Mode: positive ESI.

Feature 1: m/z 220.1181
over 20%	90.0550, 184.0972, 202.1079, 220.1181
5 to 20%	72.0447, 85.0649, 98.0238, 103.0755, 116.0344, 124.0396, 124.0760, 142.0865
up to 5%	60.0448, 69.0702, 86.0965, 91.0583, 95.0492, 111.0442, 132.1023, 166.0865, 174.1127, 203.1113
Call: Peaks explained: 202.1079 C9H16NO4+, 90.0550 C3H8NO2+. [M+H]+, C9H17NO5, CC(C)(CO)C(O)C(=O)NCCC(=O)O, pantothenic acid [level 2] Regioisomers cannot be ruled out by MS2. RT = 0.6 min

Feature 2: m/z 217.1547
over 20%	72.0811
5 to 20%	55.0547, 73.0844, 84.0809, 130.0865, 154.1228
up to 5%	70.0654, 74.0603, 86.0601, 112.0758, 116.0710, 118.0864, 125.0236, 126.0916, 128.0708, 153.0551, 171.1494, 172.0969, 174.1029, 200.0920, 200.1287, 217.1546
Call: Fragments: 84.0809 C5H10N+, 72.0811 C4H10N+. Ion C10H21N2O3+, likely [M+H]+ of C10H20N2O3; structure open. RT = 0.4 min

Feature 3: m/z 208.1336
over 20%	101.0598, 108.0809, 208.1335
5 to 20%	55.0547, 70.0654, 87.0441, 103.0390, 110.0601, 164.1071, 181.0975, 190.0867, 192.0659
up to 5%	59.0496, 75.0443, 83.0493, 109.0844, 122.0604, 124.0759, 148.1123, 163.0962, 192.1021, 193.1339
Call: Main product ions: 108.0809 C7H10N+, 101.0598 C5H9O2+. The ion is C12H18NO2+. RT = 0.6 min

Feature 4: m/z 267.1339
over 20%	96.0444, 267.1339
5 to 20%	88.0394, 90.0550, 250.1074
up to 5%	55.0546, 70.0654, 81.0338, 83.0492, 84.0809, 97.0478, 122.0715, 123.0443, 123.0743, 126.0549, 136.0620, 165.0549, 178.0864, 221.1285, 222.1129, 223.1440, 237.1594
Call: Fragments: 250.1074 C13H16NO4+, 96.0444 C5H6NO+, 90.0550 C3H8NO2+, 88.0394 C3H6NO2+. The ion is C13H19N2O4+. Class: Carboxylic acids and derivatives. RT = 0.7 min

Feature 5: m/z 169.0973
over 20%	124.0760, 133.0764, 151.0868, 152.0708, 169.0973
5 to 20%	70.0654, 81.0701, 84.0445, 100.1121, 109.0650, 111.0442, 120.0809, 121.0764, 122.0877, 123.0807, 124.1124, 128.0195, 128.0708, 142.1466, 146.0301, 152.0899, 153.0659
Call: Assigned ions: 151.0868 C8H11N2O+, 124.0760 C7H10NO+. Ion C8H13N2O2+, likely [M+H]+ of C8H12N2O2; structure open. RT = 0.5 min.
Possible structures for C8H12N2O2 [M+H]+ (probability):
  2-[5-(2-hydroxyethyl)pyrazin-2-yl]ethanol, OCCc1cnc(CCO)cn1: 30%
  2-[3-(2-hydroxyethyl)pyrazin-2-yl]ethanol, OCCc1nccnc1CCO: 11%
  not listed: 59%

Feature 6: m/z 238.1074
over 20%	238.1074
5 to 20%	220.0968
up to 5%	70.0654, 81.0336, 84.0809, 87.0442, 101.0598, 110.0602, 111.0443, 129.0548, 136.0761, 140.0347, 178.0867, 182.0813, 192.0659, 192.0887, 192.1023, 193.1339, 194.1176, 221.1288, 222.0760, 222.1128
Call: Main product ions: 220.0968 C12H14NO3+, 192.1023 C11H14NO2+. Ion C12H16NO4+, likely [M+H]+ of C12H15NO4; structure open. RT = 0.4 min

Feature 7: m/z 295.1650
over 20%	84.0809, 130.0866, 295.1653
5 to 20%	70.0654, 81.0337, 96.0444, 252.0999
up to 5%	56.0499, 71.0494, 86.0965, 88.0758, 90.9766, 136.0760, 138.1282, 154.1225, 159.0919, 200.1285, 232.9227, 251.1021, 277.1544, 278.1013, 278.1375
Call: Main product ions: 130.0866 C6H12NO2+, 96.0444 C5H6NO+, 84.0809 C5H10N+. The ion is C15H23N2O4+. RT = 0.7 min

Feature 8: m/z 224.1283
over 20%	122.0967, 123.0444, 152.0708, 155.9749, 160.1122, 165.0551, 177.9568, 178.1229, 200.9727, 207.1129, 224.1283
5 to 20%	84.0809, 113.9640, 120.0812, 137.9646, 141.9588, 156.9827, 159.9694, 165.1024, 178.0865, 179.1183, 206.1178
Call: Peaks explained: 178.1229 C11H16NO+, 165.0551 C9H9O3+, 160.1122 C11H14N+, 152.0708 C8H10NO2+, 123.0444 C7H7O2+, 122.0967 C8H12N+. The ion is C12H18NO3+. RT = 0.7 min

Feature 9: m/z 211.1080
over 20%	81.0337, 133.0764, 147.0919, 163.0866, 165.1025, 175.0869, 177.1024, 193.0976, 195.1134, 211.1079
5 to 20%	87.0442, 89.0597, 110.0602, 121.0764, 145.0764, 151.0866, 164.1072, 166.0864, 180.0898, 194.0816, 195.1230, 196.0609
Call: Main product ions: 193.0976 C10H13N2O2+, 175.0869 C10H11N2O+, 165.1025 C9H13N2O+, 163.0866 C9H11N2O+, 147.0919 C9H11N2+, 133.0764 C8H9N2+. Ion C10H15N2O3+, likely [M+H]+ of C10H14N2O3; structure open. RT = 0.6 min

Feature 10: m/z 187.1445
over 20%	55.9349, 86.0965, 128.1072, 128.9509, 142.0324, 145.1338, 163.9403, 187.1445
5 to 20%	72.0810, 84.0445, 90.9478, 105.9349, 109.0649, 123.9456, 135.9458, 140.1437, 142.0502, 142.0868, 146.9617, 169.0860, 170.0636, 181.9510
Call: Peaks explained: 145.1338 C7H17N2O+, 128.1072 C7H14NO+, 86.0965 C5H12N+, 72.0810 C4H10N+. N-(5-acetamidopentyl)acetamide, CC(=O)NCCCCCNC(C)=O; C9H18N2O2, [M+H]+. No standard was run. RT = 0.8 min.
Possible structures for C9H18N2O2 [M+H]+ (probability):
  N-(5-acetamidopentyl)acetamide, CC(=O)NCCCCCNC(C)=O: 92%
  not listed: 8%

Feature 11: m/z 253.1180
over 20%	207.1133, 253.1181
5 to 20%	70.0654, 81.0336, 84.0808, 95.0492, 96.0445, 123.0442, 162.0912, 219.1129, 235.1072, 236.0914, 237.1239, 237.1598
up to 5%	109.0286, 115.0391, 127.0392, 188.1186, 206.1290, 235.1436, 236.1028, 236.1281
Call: Main product ions: 207.1133 C11H15N2O2+, 123.0442 C7H7O2+, 96.0445 C5H6NO+. The ion is C12H17N2O4+. RT = 0.6 min

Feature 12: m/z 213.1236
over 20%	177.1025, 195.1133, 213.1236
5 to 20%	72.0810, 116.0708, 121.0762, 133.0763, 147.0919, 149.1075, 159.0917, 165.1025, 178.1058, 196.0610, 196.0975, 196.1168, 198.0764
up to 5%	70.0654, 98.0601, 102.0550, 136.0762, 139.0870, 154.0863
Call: Fragments: 195.1133 C10H15N2O2+, 177.1025 C10H13N2O+. Ion C10H17N2O3+, likely [M+H]+ of C10H16N2O3; structure open. Class: Diazines. RT = 0.5 min.
Possible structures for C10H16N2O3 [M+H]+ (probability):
  OCCc1cnc(CCO)c(CCO)n1 (in silico): 15%
  CC(O)c1nc(CCO)cnc1CCO (in silico): 3%
  not listed: 82%

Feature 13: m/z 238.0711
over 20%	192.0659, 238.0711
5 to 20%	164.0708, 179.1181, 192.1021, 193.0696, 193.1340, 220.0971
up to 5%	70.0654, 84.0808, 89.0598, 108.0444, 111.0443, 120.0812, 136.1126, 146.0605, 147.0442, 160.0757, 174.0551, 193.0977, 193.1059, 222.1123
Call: Assigned ions: 192.0659 C10H10NO3+, 164.0708 C9H10NO2+. Ion C11H12NO5+, likely [M+H]+ of C11H11NO5; structure open. RT = 0.7 min

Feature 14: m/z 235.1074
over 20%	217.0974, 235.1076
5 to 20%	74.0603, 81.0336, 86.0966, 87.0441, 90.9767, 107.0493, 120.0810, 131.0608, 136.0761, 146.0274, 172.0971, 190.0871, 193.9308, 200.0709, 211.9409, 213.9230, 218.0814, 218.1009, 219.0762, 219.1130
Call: Peaks explained: 217.0974 C12H13N2O2+, 131.0608 C8H7N2+, 120.0810 C8H10N+. The ion is C12H15N2O3+. RT = 0.6 min

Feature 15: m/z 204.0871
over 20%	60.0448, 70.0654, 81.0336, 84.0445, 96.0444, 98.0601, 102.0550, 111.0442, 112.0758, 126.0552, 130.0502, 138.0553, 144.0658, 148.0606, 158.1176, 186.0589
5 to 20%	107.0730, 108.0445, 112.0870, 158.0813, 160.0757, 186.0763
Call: Peaks explained: 144.0658 C6H10NO3+, 130.0502 C5H8NO3+, 126.0552 C6H8NO2+, 84.0445 C4H6NO+. Ion C8H14NO5+, likely [M+H]+ of C8H13NO5; structure open. RT = 0.5 min.
Possible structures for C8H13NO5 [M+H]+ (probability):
  2-(propanoylamino)pentanedioic acid, CCC(=O)NC(CCC(=O)O)C(=O)O: 22%
  not listed: 78%

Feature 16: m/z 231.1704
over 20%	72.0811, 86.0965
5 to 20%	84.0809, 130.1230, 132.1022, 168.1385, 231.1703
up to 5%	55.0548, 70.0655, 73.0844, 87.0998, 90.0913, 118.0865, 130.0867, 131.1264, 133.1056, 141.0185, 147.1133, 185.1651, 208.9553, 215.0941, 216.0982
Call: Characteristic ions: 86.0965 leucine/isoleucine immonium, 72.0811 valine immonium. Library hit: ValylIsoleucine; C11H22N2O3; [M+H]+; CCC(C)C(NC(=O)C(N)C(C)C)C(=O)O. A positional isomer or stereoisomer could give the same spectrum. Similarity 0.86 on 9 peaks. RT = 0.8 min

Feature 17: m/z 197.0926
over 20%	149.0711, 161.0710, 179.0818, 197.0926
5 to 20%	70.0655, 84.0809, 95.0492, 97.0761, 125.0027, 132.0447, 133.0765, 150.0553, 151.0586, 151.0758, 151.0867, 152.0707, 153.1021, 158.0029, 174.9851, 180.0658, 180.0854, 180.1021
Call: Fragments: 179.0818 C9H11N2O2+, 161.0710 C9H9N2O+. The ion is C9H13N2O3+. RT = 0.9 min

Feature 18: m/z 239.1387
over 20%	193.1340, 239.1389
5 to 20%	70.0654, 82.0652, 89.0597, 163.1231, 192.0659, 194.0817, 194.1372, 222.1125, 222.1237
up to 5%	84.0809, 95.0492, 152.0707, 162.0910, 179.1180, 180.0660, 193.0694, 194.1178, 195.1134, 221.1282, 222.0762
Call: Fragments: 222.1125 C12H16NO3+, 193.1340 C11H17N2O+. Ion C12H19N2O3+, likely [M+NH4]+ of C12H15NO3; structure open. RT = 0.8 min

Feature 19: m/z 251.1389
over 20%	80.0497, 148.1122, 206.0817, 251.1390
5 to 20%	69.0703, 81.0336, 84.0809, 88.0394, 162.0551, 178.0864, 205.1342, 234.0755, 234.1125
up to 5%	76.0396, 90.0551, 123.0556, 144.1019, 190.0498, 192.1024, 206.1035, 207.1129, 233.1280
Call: Peaks explained: 234.1125 C13H16NO3+, 206.0817 C11H12NO3+, 148.1122 C10H14N+, 80.0497 C5H6N+. The ion is C13H19N2O3+. RT = 0.8 min

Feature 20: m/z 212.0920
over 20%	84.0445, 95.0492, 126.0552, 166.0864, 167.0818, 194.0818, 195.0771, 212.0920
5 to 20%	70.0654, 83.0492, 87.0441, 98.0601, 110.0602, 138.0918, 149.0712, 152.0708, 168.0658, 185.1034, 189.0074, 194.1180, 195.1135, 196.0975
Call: Peaks explained: 166.0864 C9H12NO2+, 126.0552 C6H8NO2+. Ion C10H14NO4+, likely [M+H]+ of C10H13NO4; structure open. RT = 0.5 min

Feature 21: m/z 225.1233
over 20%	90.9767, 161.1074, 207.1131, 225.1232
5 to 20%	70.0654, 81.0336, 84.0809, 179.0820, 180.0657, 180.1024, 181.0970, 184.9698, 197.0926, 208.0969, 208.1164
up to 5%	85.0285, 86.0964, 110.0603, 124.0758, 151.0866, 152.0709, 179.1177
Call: Assigned ions: 207.1131 C11H15N2O2+, 161.1074 C10H13N2+. Ion C11H17N2O3+, likely [M+H]+ of C11H16N2O3; structure open. RT = 0.9 min

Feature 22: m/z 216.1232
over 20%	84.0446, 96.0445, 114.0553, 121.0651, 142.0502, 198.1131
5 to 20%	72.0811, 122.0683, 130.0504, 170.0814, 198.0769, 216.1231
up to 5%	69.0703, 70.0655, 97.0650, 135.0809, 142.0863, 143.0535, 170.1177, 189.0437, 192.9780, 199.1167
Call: Peaks explained: 198.1131 C10H16NO3+, 142.0502 C6H8NO3+, 121.0651 C8H9O+, 84.0446 C4H6NO+. Ion C10H18NO4+, likely [M+H]+ of C10H17NO4; structure open. RT = 0.9 min.
Possible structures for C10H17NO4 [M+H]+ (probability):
  CC(C)(O)CCN1C(=O)CCC1C(=O)O: 42%
  not listed: 58%

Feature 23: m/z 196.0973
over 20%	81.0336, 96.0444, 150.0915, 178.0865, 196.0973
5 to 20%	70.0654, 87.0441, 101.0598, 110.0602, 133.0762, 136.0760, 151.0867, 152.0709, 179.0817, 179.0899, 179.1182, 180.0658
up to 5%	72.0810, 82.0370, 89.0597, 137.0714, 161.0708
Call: Fragments: 178.0865 C10H12NO2+, 96.0444 C5H6NO+, 81.0336 C5H5O+. The ion is C10H14NO3+. RT = 0.5 min

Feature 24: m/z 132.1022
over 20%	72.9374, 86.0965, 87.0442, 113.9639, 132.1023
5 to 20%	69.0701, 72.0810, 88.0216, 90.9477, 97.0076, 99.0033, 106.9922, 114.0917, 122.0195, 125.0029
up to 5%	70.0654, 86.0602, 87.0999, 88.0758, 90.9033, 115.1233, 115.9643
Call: Fragments: 114.0917 C6H12NO+, 87.0442 C4H7O2+, 86.0965 C5H12N+. Ion C6H14NO2+, likely [M+H]+ of C6H13NO2; structure open. RT = 0.8 min.
Possible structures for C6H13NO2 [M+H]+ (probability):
  Leucine, CC(C)CC(N)C(=O)O: 29%
  Isoleucine, CCC(C)C(N)C(=O)O: 12%
  Norleucine, CCCCC(N)C(=O)O: 5%
  not listed: 54%

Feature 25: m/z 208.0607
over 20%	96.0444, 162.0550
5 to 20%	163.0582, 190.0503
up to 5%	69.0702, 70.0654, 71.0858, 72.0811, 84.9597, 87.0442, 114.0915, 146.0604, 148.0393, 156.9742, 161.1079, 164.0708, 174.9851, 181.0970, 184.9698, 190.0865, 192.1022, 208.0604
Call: Peaks explained: 162.0550 C9H8NO2+, 96.0444 C5H6NO+. Ion C10H10NO4+, likely [M+H]+ of C10H9NO4; structure open. RT = 1.0 min.
Possible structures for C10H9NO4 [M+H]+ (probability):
  2-(6-hydroxy-2-oxo-1,3-dihydroindol-3-yl)acetic acid, O=C(O)CC1C(=O)Nc2cc(O)ccc21: 17%
  2-(5-hydroxy-2-oxo-1,3-dihydroindol-3-yl)acetic acid, O=C(O)CC1C(=O)Nc2ccc(O)cc21 (in silico): 7%
  not listed: 76%

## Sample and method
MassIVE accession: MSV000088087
